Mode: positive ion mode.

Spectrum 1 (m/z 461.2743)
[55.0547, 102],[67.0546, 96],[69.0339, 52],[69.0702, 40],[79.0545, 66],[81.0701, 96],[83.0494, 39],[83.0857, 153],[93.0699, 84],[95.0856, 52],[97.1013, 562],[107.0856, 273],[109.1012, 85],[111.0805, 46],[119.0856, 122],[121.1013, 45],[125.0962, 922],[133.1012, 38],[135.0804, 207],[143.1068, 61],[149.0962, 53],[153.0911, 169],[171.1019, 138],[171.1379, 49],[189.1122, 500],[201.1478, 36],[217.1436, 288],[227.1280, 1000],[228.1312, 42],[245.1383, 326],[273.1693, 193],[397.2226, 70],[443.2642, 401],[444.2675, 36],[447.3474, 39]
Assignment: Likely formula C23H40O9 ([M+H]+, ion C23H41O9+). Elutes at 4.9 min.
Fragment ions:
- 443.2642 = C23H39O8+ (H2O lost)
- 397.2226 = C21H33O7+ (C2H8O2 lost)
- 273.1693 = C14H25O5+ (C9H16O4 lost)
- 245.1383 = C12H21O5+
- 227.1280 = C12H19O4+
- 217.1436 = C11H21O4+
- 189.1122 = C9H17O4+
- 171.1379 = C10H19O2+
- 171.1019 = C9H15O3+
- 153.0911 = C9H13O2+
- 149.0962 = C10H13O+
- 143.1068 = C8H15O2+
- 135.0804 = C9H11O+
- 119.0856 = C9H11+
- 111.0805 = C7H11O+
- 109.1012 = C8H13+
- 107.0856 = C8H11+
- 97.1013 = C7H13+
- 95.0856 = C7H11+
- 93.0699 = C7H9+
- 83.0857 = C6H11+
- 81.0701 = C6H9+
- 79.0545 = C6H7+
- 69.0339 = C4H5O+
- 67.0546 = C5H7+
- 55.0547 = C4H7+

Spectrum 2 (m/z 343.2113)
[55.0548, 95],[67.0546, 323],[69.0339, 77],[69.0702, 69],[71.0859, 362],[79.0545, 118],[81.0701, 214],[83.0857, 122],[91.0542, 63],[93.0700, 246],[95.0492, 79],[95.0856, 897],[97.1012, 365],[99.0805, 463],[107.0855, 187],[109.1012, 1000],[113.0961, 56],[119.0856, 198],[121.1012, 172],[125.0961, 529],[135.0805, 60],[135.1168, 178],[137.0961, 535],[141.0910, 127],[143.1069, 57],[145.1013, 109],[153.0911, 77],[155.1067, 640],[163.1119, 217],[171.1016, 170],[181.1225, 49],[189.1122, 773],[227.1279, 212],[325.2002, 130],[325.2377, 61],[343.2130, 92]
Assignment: The ion is C18H31O6+. Elutes at 4.9 min.
Fragment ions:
- 343.2130 = precursor
- 325.2002 = C18H29O5+ (H2O lost)
- 227.1279 = C12H19O4+ (C6H12O2 lost)
- 189.1122 = C9H17O4+ (C9H14O2 lost)
- 181.1225 = C11H17O2+ (C7H14O4 lost)
- 171.1016 = C9H15O3+ (C9H16O3 lost)
- 163.1119 = C11H15O+ (C7H16O5 lost)
- 155.1067 = C9H15O2+ (C9H16O4 lost)
- 153.0911 = C9H13O2+ (C9H18O4 lost)
- 145.1013 = C11H13+ (C7H18O6 lost)
- 143.1069 = C8H15O2+
- 141.0910 = C8H13O2+
- 137.0961 = C9H13O+
- 135.0805 = C9H11O+
- 119.0856 = C9H11+
- 113.0961 = C7H13O+
- 109.1012 = C8H13+
- 107.0855 = C8H11+
- 99.0805 = C6H11O+
- 97.1012 = C7H13+
- 95.0856 = C7H11+
- 95.0492 = C6H7O+
- 93.0700 = C7H9+
- 91.0542 = C7H7+
- 83.0857 = C6H11+
- 81.0701 = C6H9+
- 79.0545 = C6H7+
- 71.0859 = C5H11+
- 69.0702 = C5H9+
- 69.0339 = C4H5O+
- 67.0546 = C5H7+
- 55.0548 = C4H7+

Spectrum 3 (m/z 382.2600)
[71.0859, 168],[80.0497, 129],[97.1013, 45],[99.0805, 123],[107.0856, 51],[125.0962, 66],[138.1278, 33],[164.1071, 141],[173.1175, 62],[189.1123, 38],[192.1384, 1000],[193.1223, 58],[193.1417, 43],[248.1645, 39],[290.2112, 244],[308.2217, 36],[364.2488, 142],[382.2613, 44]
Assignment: Likely formula C21H35NO5 ([M+H]+, ion C21H36NO5+). Elutes at 4.9 min.
Fragment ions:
- 382.2613 = precursor
- 364.2488 = C21H34NO4+ (H2O lost)
- 290.2112 = C18H28NO2+ (C3H8O3 lost)
- 193.1223 = C12H17O2+ (C9H19NO3 lost)
- 192.1384 = C12H18NO+ (C9H18O4 lost)
- 173.1175 = C9H17O3+
- 164.1071 = C10H14NO+
- 107.0856 = C8H11+
- 99.0805 = C6H11O+
- 97.1013 = C7H13+
- 80.0497 = C5H6N+
- 71.0859 = C5H11+

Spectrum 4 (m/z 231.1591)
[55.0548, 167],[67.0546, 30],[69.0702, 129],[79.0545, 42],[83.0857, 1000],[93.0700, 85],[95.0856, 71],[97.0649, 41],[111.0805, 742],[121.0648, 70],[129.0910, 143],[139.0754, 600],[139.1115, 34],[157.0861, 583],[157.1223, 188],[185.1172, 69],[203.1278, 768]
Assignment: Likely formula C12H22O4 ([M+H]+, ion C12H23O4+). Elutes at 4.9 min.
Fragment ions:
- 203.1278 = C10H19O4+ (C2H4 lost)
- 185.1172 = C10H17O3+ (C2H6O lost)
- 157.1223 = C9H17O2+ (C3H6O2 lost)
- 157.0861 = C8H13O3+ (C4H10O lost)
- 129.0910 = C7H13O2+ (C5H10O2 lost)
- 121.0648 = C8H9O+ (C4H14O3 lost)
- 111.0805 = C7H11O+ (C5H12O3 lost)
- 97.0649 = C6H9O+ (C6H14O3 lost)
- 95.0856 = C7H11+ (C5H12O4 lost)
- 93.0700 = C7H9+ (C5H14O4 lost)
- 83.0857 = C6H11+ (C6H12O4 lost)
- 79.0545 = C6H7+ (C6H16O4 lost)
- 69.0702 = C5H9+ (C7H14O4 lost)
- 55.0548 = C4H7+ (C8H16O4 lost)
Structure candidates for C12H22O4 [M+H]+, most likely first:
- Diethyl suberate, CCOC(=O)CCCCCCC(=O)OCC, p=44%
- Dodecanedioic acid, O=C(O)CCCCCCCCCCC(=O)O, p=4%
- other, p=52%

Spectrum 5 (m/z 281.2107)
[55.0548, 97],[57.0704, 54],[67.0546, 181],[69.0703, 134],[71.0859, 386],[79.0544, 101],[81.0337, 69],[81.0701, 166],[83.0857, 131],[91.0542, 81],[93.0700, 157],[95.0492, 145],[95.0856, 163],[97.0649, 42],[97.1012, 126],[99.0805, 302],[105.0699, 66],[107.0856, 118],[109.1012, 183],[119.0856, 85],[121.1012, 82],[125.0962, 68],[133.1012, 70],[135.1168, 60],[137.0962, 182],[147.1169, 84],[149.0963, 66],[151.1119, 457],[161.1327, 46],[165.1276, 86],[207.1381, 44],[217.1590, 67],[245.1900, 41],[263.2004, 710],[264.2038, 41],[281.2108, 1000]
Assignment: Level 3: related to FA 18:3;O, with -CH2 (-14.0157 Da). Formula C17H28O3, [M+H]+. Probably one CH2 fewer (demethylated form or lower homolog); the site is not known. The link is tentative. Elutes at 4.9 min.
Fragment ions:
- 281.2108 = precursor
- 263.2004 = C17H27O2+ (H2O lost)
- 165.1276 = C11H17O+ (C6H12O2 lost)
- 161.1327 = C12H17+ (C5H12O3 lost)
- 151.1119 = C10H15O+ (C7H14O2 lost)
- 149.0963 = C10H13O+ (C7H16O2 lost)
- 147.1169 = C11H15+ (C6H14O3 lost)
- 137.0962 = C9H13O+ (C8H16O2 lost)
- 119.0856 = C9H11+ (C8H18O3 lost)
- 109.1012 = C8H13+ (C9H16O3 lost)
- 107.0856 = C8H11+ (C9H18O3 lost)
- 105.0699 = C8H9+ (C9H20O3 lost)
- 99.0805 = C6H11O+ (C11H18O2 lost)
- 97.1012 = C7H13+ (C10H16O3 lost)
- 97.0649 = C6H9O+ (C11H20O2 lost)
- 95.0856 = C7H11+ (C10H18O3 lost)
- 95.0492 = C6H7O+ (C11H22O2 lost)
- 93.0700 = C7H9+ (C10H20O3 lost)
- 91.0542 = C7H7+ (C10H22O3 lost)
- 83.0857 = C6H11+ (C11H18O3 lost)
- 81.0701 = C6H9+
- 81.0337 = C5H5O+
- 79.0544 = C6H7+
- 71.0859 = C5H11+
- 69.0703 = C5H9+
- 67.0546 = C5H7+
- 57.0704 = C4H9+
- 55.0548 = C4H7+

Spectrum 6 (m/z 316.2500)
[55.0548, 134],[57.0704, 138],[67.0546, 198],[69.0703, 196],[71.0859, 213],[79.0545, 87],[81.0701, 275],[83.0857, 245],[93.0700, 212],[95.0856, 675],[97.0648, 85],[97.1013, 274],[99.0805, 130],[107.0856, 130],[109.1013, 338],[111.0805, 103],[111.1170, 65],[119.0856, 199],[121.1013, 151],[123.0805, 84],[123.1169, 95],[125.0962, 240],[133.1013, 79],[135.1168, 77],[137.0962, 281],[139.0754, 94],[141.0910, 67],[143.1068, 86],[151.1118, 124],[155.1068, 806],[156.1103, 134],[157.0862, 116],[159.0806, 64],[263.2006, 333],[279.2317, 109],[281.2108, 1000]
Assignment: The ion is C17H34NO4+. Elutes at 4.9 min.
Fragment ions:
- 281.2108 = C17H29O3+ (H2O + NH3 lost)
- 263.2006 = C17H27O2+ (2 H2O + NH3 lost)
- 159.0806 = C11H11O+ (C6H23NO3 lost)
- 157.0862 = C8H13O3+ (C9H21NO lost)
- 155.1068 = C9H15O2+ (C8H19NO2 lost)
- 151.1118 = C10H15O+ (C7H19NO3 lost)
- 143.1068 = C8H15O2+ (C9H19NO2 lost)
- 141.0910 = C8H13O2+ (C9H21NO2 lost)
- 139.0754 = C8H11O2+ (C9H23NO2 lost)
- 137.0962 = C9H13O+ (C8H21NO3 lost)
- 123.1169 = C9H15+ (C8H19NO4 lost)
- 119.0856 = C9H11+ (C8H23NO4 lost)
- 111.1170 = C8H15+
- 111.0805 = C7H11O+
- 109.1013 = C8H13+
- 107.0856 = C8H11+
- 99.0805 = C6H11O+
- 97.1013 = C7H13+
- 97.0648 = C6H9O+
- 95.0856 = C7H11+
- 93.0700 = C7H9+
- 83.0857 = C6H11+
- 81.0701 = C6H9+
- 79.0545 = C6H7+
- 71.0859 = C5H11+
- 69.0703 = C5H9+
- 67.0546 = C5H7+
- 57.0704 = C4H9+
- 55.0548 = C4H7+

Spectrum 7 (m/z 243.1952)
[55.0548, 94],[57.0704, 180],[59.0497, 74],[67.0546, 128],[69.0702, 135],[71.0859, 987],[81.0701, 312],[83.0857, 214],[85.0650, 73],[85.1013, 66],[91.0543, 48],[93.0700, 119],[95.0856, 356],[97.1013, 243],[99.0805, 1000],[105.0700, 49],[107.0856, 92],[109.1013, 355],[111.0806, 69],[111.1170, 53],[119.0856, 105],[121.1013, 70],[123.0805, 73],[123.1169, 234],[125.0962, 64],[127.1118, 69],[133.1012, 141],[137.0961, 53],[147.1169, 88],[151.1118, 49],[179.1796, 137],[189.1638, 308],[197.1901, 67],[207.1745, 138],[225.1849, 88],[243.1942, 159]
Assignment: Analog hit: FA 18:2;O | [M+H]+ | delta -54.0470 | -C4H6. Likely C14H26O3, observed as [M+H]+. Treat the relationship as a lead only. Elutes at 4.9 min.
Fragment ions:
- 243.1942 = precursor
- 225.1849 = C14H25O2+ (H2O lost)
- 207.1745 = C14H23O+ (2 H2O lost)
- 189.1638 = C14H21+ (3 H2O lost)
- 179.1796 = C13H23+ (CH2O2 + H2O lost)
- 147.1169 = C11H15+ (C3H12O3 lost)
- 127.1118 = C8H15O+ (C6H12O2 lost)
- 123.1169 = C9H15+ (C5H12O3 lost)
- 119.0856 = C9H11+ (C5H16O3 lost)
- 111.0806 = C7H11O+ (C7H16O2 lost)
- 109.1013 = C8H13+ (C6H14O3 lost)
- 107.0856 = C8H11+ (C6H16O3 lost)
- 105.0700 = C8H9+ (C6H18O3 lost)
- 99.0805 = C6H11O+ (C8H16O2 lost)
- 97.1013 = C7H13+ (C7H14O3 lost)
- 95.0856 = C7H11+ (C7H16O3 lost)
- 93.0700 = C7H9+ (C7H18O3 lost)
- 91.0543 = C7H7+ (C7H20O3 lost)
- 83.0857 = C6H11+ (C8H16O3 lost)
- 81.0701 = C6H9+ (C8H18O3 lost)
- 71.0859 = C5H11+ (C9H16O3 lost)
- 69.0702 = C5H9+ (C9H18O3 lost)
- 67.0546 = C5H7+ (C9H20O3 lost)
- 57.0704 = C4H9+ (C10H18O3 lost)
- 55.0548 = C4H7+ (C10H20O3 lost)

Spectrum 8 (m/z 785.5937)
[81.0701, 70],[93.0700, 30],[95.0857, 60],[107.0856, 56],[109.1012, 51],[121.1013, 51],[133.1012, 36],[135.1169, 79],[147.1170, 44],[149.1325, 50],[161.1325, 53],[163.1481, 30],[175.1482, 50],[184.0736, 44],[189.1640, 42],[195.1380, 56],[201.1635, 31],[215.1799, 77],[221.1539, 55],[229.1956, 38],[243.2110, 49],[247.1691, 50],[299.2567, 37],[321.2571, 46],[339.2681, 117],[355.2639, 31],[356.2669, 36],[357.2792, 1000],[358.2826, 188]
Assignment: The ion is C48H81O8+. Elutes at 5.0 min.
Fragment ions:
- 357.2792 = C24H37O2+
- 339.2681 = C24H35O+
- 321.2571 = C24H33+
- 247.1691 = C16H23O2+
- 243.2110 = C18H27+
- 221.1539 = C14H21O2+
- 215.1799 = C16H23+
- 195.1380 = C12H19O2+
- 189.1640 = C14H21+
- 175.1482 = C13H19+
- 161.1325 = C12H17+
- 149.1325 = C11H17+
- 147.1170 = C11H15+
- 109.1012 = C8H13+
- 107.0856 = C8H11+
- 95.0857 = C7H11+
- 81.0701 = C6H9+
Structure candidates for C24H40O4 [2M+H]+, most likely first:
- Deoxycholic acid, CC(CCC(=O)O)C1CCC2C3CCC4CC(O)CCC4(C)C3CC(O)C12C, p=30%
- ChenoDeoxyCholic acid, CC(CCC(=O)O)C1CCC2C3C(O)CC4CC(O)CCC4(C)C3CCC12C, p=13%
- Hyodeoxycholic acid, CC(CCC(=O)O)C1CCC2C3CC(O)C4CC(O)CCC4(C)C3CCC12C, p=5%
- CC(CCC(=O)O)C1CCC2C3CCC4CC(O)CCC4(C)C3C(O)CC12C, p=4%
- 1beta,3alpha-Dihydroxy-5beta-cholan-24-oic Acid, CC(CCC(=O)O)C1CCC2C3CCC4CC(O)CC(O)C4(C)C3CCC12C, p=3%
- other, p=45%

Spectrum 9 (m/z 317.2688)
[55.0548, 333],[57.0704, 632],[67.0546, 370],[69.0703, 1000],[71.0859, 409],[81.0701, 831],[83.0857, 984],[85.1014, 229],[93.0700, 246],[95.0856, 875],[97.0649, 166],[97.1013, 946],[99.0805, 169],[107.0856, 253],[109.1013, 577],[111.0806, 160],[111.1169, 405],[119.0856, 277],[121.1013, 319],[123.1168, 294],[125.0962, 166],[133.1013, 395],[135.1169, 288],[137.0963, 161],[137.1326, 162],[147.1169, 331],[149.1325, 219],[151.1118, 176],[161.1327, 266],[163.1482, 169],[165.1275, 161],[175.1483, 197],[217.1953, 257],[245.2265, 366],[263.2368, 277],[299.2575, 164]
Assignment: Likely formula C18H36O4 ([M+H]+, ion C18H37O4+). Elutes at 5.0 min.
Fragment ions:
- 299.2575 = C18H35O3+ (H2O lost)
- 263.2368 = C18H31O+ (3 H2O lost)
- 245.2265 = C18H29+ (H8O4 lost)
- 217.1953 = C16H25+ (C2H12O4 lost)
- 165.1275 = C11H17O+ (C7H20O3 lost)
- 163.1482 = C12H19+ (C6H18O4 lost)
- 161.1327 = C12H17+ (C6H20O4 lost)
- 151.1118 = C10H15O+ (C8H22O3 lost)
- 149.1325 = C11H17+ (C7H20O4 lost)
- 147.1169 = C11H15+ (C7H22O4 lost)
- 137.1326 = C10H17+ (C8H20O4 lost)
- 137.0963 = C9H13O+ (C9H24O3 lost)
- 123.1168 = C9H15+ (C9H22O4 lost)
- 119.0856 = C9H11+ (C9H26O4 lost)
- 111.1169 = C8H15+
- 111.0806 = C7H11O+
- 109.1013 = C8H13+
- 107.0856 = C8H11+
- 99.0805 = C6H11O+
- 97.1013 = C7H13+
- 97.0649 = C6H9O+
- 95.0856 = C7H11+
- 93.0700 = C7H9+
- 85.1014 = C6H13+
- 83.0857 = C6H11+
- 81.0701 = C6H9+
- 71.0859 = C5H11+
- 69.0703 = C5H9+
- 67.0546 = C5H7+
- 57.0704 = C4H9+
- 55.0548 = C4H7+

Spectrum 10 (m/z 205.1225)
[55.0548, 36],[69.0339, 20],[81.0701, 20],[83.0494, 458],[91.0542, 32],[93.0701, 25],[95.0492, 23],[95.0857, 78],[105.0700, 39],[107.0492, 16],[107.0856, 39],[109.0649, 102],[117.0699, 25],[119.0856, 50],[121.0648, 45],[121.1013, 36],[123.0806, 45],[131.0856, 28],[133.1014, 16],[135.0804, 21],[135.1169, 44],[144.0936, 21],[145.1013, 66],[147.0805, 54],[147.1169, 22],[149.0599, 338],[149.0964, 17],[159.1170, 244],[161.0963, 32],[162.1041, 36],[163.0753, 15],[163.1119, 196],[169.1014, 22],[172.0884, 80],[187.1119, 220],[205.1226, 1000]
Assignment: The ion is C13H17O2+. Elutes at 5.0 min.
Fragment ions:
- 205.1226 = precursor
- 187.1119 = C13H15O+ (H2O lost)
- 172.0884 = C12H12O+•
- 169.1014 = C13H13+ (2 H2O lost)
- 163.1119 = C11H15O+ (C2H2O lost)
- 161.0963 = C11H13O+ (C2H4O lost)
- 159.1170 = C12H15+ (CH2O2 lost)
- 149.0599 = C9H9O2+ (C4H8 lost)
- 147.1169 = C11H15+ (C2H2O2 lost)
- 147.0805 = C10H11O+ (C3H6O lost)
- 145.1013 = C11H13+ (C2H4O2 lost)
- 135.0804 = C9H11O+ (C4H6O lost)
- 131.0856 = C10H11+ (C3H6O2 lost)
- 121.0648 = C8H9O+ (C5H8O lost)
- 119.0856 = C9H11+ (C4H6O2 lost)
- 117.0699 = C9H9+ (C4H8O2 lost)
- 109.0649 = C7H9O+ (C6H8O lost)
- 107.0856 = C8H11+ (C5H6O2 lost)
- 105.0700 = C8H9+ (C5H8O2 lost)
- 95.0857 = C7H11+ (C6H6O2 lost)
- 95.0492 = C6H7O+ (C7H10O lost)
- 93.0701 = C7H9+ (C6H8O2 lost)
- 91.0542 = C7H7+ (C6H10O2 lost)
- 83.0494 = C5H7O+ (C8H10O lost)
- 81.0701 = C6H9+ (C7H8O2 lost)
- 69.0339 = C4H5O+ (C9H12O lost)
- 55.0548 = C4H7+ (C9H10O2 lost)

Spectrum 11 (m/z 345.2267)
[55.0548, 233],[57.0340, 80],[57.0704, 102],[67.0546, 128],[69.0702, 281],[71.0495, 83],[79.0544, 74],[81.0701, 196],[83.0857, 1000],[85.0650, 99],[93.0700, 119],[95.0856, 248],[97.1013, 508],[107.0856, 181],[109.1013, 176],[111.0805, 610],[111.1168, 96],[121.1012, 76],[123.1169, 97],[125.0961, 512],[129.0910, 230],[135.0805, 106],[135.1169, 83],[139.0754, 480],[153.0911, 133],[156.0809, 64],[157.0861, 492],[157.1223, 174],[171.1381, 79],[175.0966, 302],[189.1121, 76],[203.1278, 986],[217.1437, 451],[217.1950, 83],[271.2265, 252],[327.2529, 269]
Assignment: Likely formula C18H32O6 ([M+H]+, ion C18H33O6+). Elutes at 5.0 min.
Fragment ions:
- 271.2265 = C16H31O3+ (C2H2O3 lost)
- 217.1950 = C16H25+ (C2H8O6 lost)
- 217.1437 = C11H21O4+ (C7H12O2 lost)
- 203.1278 = C10H19O4+ (C8H14O2 lost)
- 189.1121 = C9H17O4+ (C9H16O2 lost)
- 175.0966 = C8H15O4+ (C10H18O2 lost)
- 171.1381 = C10H19O2+ (C8H14O4 lost)
- 157.1223 = C9H17O2+ (C9H16O4 lost)
- 157.0861 = C8H13O3+ (C10H20O3 lost)
- 153.0911 = C9H13O2+ (C9H20O4 lost)
- 139.0754 = C8H11O2+
- 135.0805 = C9H11O+
- 129.0910 = C7H13O2+
- 123.1169 = C9H15+
- 111.1168 = C8H15+
- 111.0805 = C7H11O+
- 109.1013 = C8H13+
- 107.0856 = C8H11+
- 97.1013 = C7H13+
- 95.0856 = C7H11+
- 93.0700 = C7H9+
- 85.0650 = C5H9O+
- 83.0857 = C6H11+
- 81.0701 = C6H9+
- 79.0544 = C6H7+
- 71.0495 = C4H7O+
- 69.0702 = C5H9+
- 67.0546 = C5H7+
- 57.0704 = C4H9+
- 57.0340 = C3H5O+
- 55.0548 = C4H7+

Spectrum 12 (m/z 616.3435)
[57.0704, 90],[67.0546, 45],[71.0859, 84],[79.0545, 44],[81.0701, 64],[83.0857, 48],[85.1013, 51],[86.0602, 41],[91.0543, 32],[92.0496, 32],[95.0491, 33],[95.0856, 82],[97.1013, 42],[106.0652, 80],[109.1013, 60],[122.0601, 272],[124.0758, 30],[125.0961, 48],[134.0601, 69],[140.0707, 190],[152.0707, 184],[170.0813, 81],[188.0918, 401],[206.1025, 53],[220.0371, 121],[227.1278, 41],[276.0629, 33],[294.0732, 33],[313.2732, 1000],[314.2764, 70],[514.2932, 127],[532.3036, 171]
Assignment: Likely formula C27H54NO12P ([M+H]+, ion C27H55NO12P+). Likely class: Glycerophospholipids. Elutes at 5.0 min.
Fragment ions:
- 532.3036 = C26H47NO8P+ (CH8O4 lost)
- 514.2932 = C26H45NO7P+ (CH10O5 lost)
- 313.2732 = C19H37O3+
- 227.1278 = C12H19O4+
- 220.0371 = C7H11NO5P+
- 206.1025 = C8H16NO5+
- 188.0918 = C8H14NO4+
- 170.0813 = C8H12NO3+
- 152.0707 = C8H10NO2+
- 140.0707 = C7H10NO2+
- 134.0601 = C8H8NO+
- 122.0601 = C7H8NO+
- 109.1013 = C8H13+
- 106.0652 = C7H8N+
- 97.1013 = C7H13+
- 95.0856 = C7H11+
- 86.0602 = C4H8NO+
- 85.1013 = C6H13+
- 83.0857 = C6H11+
- 81.0701 = C6H9+
- 79.0545 = C6H7+
- 71.0859 = C5H11+
- 67.0546 = C5H7+
- 57.0704 = C4H9+
Structure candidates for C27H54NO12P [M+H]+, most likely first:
- CCCCCCCCCCCCCCCC(=O)OCC(O)COP(=O)(O)OCCNCC1(O)OCC(O)C(O)C1O, p=24%
- CCCCCCCCCCCCCCCC(=O)OC(CO)COP(=O)(O)OCCNCC1(O)OCC(O)C(O)C1O, p=9%
- other, p=67%

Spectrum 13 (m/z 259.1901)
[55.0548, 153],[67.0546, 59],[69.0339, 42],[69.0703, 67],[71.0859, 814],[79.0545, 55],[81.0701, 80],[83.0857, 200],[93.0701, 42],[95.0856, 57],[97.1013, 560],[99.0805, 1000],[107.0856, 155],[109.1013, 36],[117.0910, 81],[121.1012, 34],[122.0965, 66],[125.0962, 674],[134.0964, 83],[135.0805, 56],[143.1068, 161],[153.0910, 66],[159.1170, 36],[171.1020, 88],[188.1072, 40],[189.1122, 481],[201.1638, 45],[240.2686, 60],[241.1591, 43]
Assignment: Likely formula C14H26O4 ([M+H]+, ion C14H27O4+). Elutes at 5.0 min.
Fragment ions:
- 189.1122 = C9H17O4+ (C5H10 lost)
- 171.1020 = C9H15O3+ (C5H12O lost)
- 143.1068 = C8H15O2+ (C6H12O2 lost)
- 135.0805 = C9H11O+ (C5H16O3 lost)
- 117.0910 = C6H13O2+ (C8H14O2 lost)
- 107.0856 = C8H11+ (C6H16O4 lost)
- 99.0805 = C6H11O+ (C8H16O3 lost)
- 97.1013 = C7H13+ (C7H14O4 lost)
- 95.0856 = C7H11+ (C7H16O4 lost)
- 93.0701 = C7H9+ (C7H18O4 lost)
- 83.0857 = C6H11+ (C8H16O4 lost)
- 81.0701 = C6H9+ (C8H18O4 lost)
- 79.0545 = C6H7+ (C8H20O4 lost)
- 71.0859 = C5H11+ (C9H16O4 lost)
- 69.0703 = C5H9+ (C9H18O4 lost)
- 69.0339 = C4H5O+ (C10H22O3 lost)
- 67.0546 = C5H7+ (C9H20O4 lost)
- 55.0548 = C4H7+
Structure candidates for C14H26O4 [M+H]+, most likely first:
- 9-(3-methylbutoxy)-9-oxononanoic acid, CC(C)CCOC(=O)CCCCCCCC(=O)O, p=34%
- 9-oxo-9-pentoxynonanoic acid, CCCCCOC(=O)CCCCCCCC(=O)O, p=14%
- 8-hexanoyloxyoctanoic acid, CCCCCC(=O)OCCCCCCCC(=O)O (in silico), p=4%
- other, p=48%

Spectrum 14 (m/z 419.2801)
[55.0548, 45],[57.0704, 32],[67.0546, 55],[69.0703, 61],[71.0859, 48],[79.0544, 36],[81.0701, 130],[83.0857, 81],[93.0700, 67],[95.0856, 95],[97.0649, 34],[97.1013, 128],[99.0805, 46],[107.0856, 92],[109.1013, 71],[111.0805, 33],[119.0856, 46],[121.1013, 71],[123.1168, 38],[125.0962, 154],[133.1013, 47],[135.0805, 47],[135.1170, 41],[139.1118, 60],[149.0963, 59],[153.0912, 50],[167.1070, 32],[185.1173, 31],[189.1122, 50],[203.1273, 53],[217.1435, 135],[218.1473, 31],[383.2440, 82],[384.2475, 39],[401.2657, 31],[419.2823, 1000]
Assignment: Level 4: C25H38O5 | [M+H]+. Elutes at 5.0 min.
Fragment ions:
- 419.2823 = precursor
- 217.1435 = C11H21O4+
- 203.1273 = C10H19O4+
- 189.1122 = C9H17O4+
- 185.1173 = C10H17O3+
- 167.1070 = C10H15O2+
- 153.0912 = C9H13O2+
- 149.0963 = C10H13O+
- 139.1118 = C9H15O+
- 135.0805 = C9H11O+
- 123.1168 = C9H15+
- 119.0856 = C9H11+
- 111.0805 = C7H11O+
- 109.1013 = C8H13+
- 107.0856 = C8H11+
- 99.0805 = C6H11O+
- 97.1013 = C7H13+
- 97.0649 = C6H9O+
- 95.0856 = C7H11+
- 93.0700 = C7H9+
- 83.0857 = C6H11+
- 81.0701 = C6H9+
- 79.0544 = C6H7+
- 71.0859 = C5H11+
- 69.0703 = C5H9+
- 67.0546 = C5H7+
- 57.0704 = C4H9+
- 55.0548 = C4H7+

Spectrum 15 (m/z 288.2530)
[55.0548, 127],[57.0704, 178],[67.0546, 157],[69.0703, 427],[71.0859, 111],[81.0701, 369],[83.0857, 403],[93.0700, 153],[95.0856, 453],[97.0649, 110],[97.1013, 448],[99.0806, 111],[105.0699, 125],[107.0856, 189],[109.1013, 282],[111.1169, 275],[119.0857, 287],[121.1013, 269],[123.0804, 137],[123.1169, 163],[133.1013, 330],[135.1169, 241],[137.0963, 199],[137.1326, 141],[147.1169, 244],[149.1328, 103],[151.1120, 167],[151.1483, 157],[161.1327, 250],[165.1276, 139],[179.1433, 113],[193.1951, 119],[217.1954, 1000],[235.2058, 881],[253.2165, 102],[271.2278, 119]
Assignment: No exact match. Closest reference: Neodihydroprotolichesterinic acid, CC1C(=O)OC(CCCCCCCCCC(C)(C)C)C1C(=O)O ([M+NH4]+ 344.2795), shifted by -56.0262 (-C3H4O). Formula C16H30O3, [M+NH4]+. The scaffold is a hypothesis. Elutes at 5.0 min.
Fragment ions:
- 271.2278 = C16H31O3+ (NH3 lost)
- 253.2165 = C16H29O2+ (H2O + NH3 lost)
- 235.2058 = C16H27O+ (2 H2O + NH3 lost)
- 217.1954 = C16H25+ (H9NO3 lost)
- 151.1483 = C11H19+ (C5H15NO3 lost)
- 151.1120 = C10H15O+ (C6H19NO2 lost)
- 149.1328 = C11H17+ (C5H17NO3 lost)
- 147.1169 = C11H15+ (C5H19NO3 lost)
- 137.1326 = C10H17+ (C6H17NO3 lost)
- 137.0963 = C9H13O+ (C7H21NO2 lost)
- 123.1169 = C9H15+ (C7H19NO3 lost)
- 119.0857 = C9H11+ (C7H23NO3 lost)
- 111.1169 = C8H15+ (C8H19NO3 lost)
- 109.1013 = C8H13+ (C8H21NO3 lost)
- 107.0856 = C8H11+ (C8H23NO3 lost)
- 105.0699 = C8H9+ (C8H25NO3 lost)
- 97.1013 = C7H13+ (C9H21NO3 lost)
- 95.0856 = C7H11+ (C9H23NO3 lost)
- 93.0700 = C7H9+ (C9H25NO3 lost)
- 83.0857 = C6H11+
- 81.0701 = C6H9+
- 71.0859 = C5H11+
- 69.0703 = C5H9+
- 67.0546 = C5H7+
- 57.0704 = C4H9+
- 55.0548 = C4H7+

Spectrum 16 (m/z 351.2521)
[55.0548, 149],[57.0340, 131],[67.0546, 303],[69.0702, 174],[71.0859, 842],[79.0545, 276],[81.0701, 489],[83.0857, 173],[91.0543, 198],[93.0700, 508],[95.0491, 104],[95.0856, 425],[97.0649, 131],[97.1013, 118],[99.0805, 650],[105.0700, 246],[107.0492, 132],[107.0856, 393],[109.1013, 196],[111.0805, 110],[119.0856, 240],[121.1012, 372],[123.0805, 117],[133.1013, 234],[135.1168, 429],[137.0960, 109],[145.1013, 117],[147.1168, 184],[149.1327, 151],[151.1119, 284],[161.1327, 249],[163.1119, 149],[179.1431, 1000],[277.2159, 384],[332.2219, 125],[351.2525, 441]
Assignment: The ion is C21H35O4+. Elutes at 5.0 min.
Fragment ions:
- 351.2525 = precursor
- 277.2159 = C18H29O2+ (C3H6O2 lost)
- 179.1431 = C12H19O+ (C9H16O3 lost)
- 163.1119 = C11H15O+ (C10H20O3 lost)
- 161.1327 = C12H17+ (C9H18O4 lost)
- 151.1119 = C10H15O+
- 149.1327 = C11H17+
- 147.1168 = C11H15+
- 145.1013 = C11H13+
- 137.0960 = C9H13O+
- 119.0856 = C9H11+
- 111.0805 = C7H11O+
- 109.1013 = C8H13+
- 107.0856 = C8H11+
- 107.0492 = C7H7O+
- 105.0700 = C8H9+
- 99.0805 = C6H11O+
- 97.1013 = C7H13+
- 97.0649 = C6H9O+
- 95.0856 = C7H11+
- 95.0491 = C6H7O+
- 93.0700 = C7H9+
- 91.0543 = C7H7+
- 83.0857 = C6H11+
- 81.0701 = C6H9+
- 79.0545 = C6H7+
- 71.0859 = C5H11+
- 69.0702 = C5H9+
- 67.0546 = C5H7+
- 57.0340 = C3H5O+
- 55.0548 = C4H7+

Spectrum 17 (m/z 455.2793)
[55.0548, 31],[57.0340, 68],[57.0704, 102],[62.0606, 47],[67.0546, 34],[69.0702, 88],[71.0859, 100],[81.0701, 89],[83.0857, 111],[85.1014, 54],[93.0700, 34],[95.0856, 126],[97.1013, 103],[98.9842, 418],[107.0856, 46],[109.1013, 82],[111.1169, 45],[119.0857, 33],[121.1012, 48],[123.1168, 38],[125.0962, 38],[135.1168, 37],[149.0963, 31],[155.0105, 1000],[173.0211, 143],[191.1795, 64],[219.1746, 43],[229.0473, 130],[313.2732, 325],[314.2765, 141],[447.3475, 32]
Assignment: Likely formula C21H43O8P ([M+H]+, ion C21H44O8P+). Likely class: Glycerophospholipids. Elutes at 5.1 min.
Fragment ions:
- 313.2732 = C19H37O3+ (C2H7O5P lost)
- 229.0473 = C6H14O7P+
- 219.1746 = C15H23O+
- 191.1795 = C14H23+
- 173.0211 = C3H10O6P+
- 155.0105 = C3H8O5P+
- 111.1169 = C8H15+
- 109.1013 = C8H13+
- 107.0856 = C8H11+
- 98.9842 = H4O4P+
- 97.1013 = C7H13+
- 95.0856 = C7H11+
- 85.1014 = C6H13+
- 83.0857 = C6H11+
- 81.0701 = C6H9+
- 71.0859 = C5H11+
- 69.0702 = C5H9+
- 57.0704 = C4H9+
- 57.0340 = C3H5O+

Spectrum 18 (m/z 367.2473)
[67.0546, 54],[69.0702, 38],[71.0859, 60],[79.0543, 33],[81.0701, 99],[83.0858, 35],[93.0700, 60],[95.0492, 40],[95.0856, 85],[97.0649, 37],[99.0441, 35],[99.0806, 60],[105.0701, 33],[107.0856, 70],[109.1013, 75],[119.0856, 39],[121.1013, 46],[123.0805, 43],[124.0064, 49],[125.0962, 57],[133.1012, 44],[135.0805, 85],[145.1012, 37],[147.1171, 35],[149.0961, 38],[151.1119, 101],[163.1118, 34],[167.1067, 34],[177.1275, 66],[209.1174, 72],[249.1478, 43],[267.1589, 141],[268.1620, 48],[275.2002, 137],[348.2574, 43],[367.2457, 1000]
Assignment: The ion is C21H35O5+. Elutes at 5.1 min.
Fragment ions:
- 367.2457 = precursor
- 275.2002 = C18H27O2+ (C3H8O3 lost)
- 267.1589 = C15H23O4+ (C6H12O lost)
- 249.1478 = C15H21O3+ (C6H14O2 lost)
- 209.1174 = C12H17O3+ (C9H18O2 lost)
- 177.1275 = C12H17O+ (C9H18O4 lost)
- 167.1067 = C10H15O2+
- 163.1118 = C11H15O+
- 151.1119 = C10H15O+
- 149.0961 = C10H13O+
- 147.1171 = C11H15+
- 145.1012 = C11H13+
- 135.0805 = C9H11O+
- 119.0856 = C9H11+
- 109.1013 = C8H13+
- 107.0856 = C8H11+
- 105.0701 = C8H9+
- 99.0806 = C6H11O+
- 99.0441 = C5H7O2+
- 97.0649 = C6H9O+
- 95.0856 = C7H11+
- 95.0492 = C6H7O+
- 93.0700 = C7H9+
- 83.0858 = C6H11+
- 81.0701 = C6H9+
- 79.0543 = C6H7+
- 71.0859 = C5H11+
- 69.0702 = C5H9+
- 67.0546 = C5H7+

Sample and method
Species: Homo sapiens
Mass spectrometer: Q Exactive
Study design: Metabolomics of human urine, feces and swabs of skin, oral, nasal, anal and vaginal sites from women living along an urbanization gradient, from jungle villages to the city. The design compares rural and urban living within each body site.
Material: feces
Extract: ethanol-water (9:1)
Clinical group: healthy
Method: C18 positive ESI, Q Exactive
Title: Amerindians UrbanizationGradient
